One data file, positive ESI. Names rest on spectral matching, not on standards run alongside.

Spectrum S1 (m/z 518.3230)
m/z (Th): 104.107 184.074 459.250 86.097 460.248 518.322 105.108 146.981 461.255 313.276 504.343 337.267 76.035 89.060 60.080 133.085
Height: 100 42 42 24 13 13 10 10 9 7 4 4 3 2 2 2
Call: C24H50NO7P, [M+Na]+: LPC 16:0 or an isomer (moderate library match). It comes off at 16.0 min.
Annotated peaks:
  518.322 C24H50NNaO7P+ precursor
  459.250 C21H41NaO7P+ loss of C3H9N
  146.981 C2H5NaO4P+
  104.107 C5H14NO+
  86.097 C5H12N+

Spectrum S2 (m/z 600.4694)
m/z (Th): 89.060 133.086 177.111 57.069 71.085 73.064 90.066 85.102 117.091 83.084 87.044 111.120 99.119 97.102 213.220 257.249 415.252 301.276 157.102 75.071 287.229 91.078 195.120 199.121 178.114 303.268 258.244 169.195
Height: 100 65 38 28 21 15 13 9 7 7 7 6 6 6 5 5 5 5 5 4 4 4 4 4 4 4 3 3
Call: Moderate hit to Polidocanol, C(O)COCCOCCOCCOCCOCCOCCOCCOCCOCCCCCCCCCCCC; C30H62O10 as [M+NH4]+. The formula is firmer than the structure. The spectrum does not place double bonds or branches. It comes off at 16.0 min.
Annotated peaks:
  415.252 C18H39O10+ loss of C12H27N
  213.220 C14H29O+
  177.111 C8H17O4+
  169.195 C12H25+
  133.086 C6H13O3+
  117.091 C6H13O2+
  89.060 C4H9O2+
  87.044 C4H7O2+
  85.102 C6H13+
  73.064 C4H9O+
  71.085 C5H11+
  57.069 C4H9+

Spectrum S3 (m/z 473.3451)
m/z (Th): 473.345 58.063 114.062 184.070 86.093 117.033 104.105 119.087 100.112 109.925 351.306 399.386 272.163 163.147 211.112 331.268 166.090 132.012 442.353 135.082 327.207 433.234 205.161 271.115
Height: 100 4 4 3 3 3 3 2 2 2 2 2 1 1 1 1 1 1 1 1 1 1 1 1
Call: No annotation. It comes off at 16.1 min.

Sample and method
Sample origin: Homo sapiens
Instrument: 6545 Q-TOF LC/MS
Run details: strain: A549; material: lung cancer cell lysate
Study: Metabolomics Workbench ST001610 - GNPS Control (DMSO 0.1%; v/v) and 10 uM DRB18 treated A549 lung cancer cells in vitro for 48 hours
Tags: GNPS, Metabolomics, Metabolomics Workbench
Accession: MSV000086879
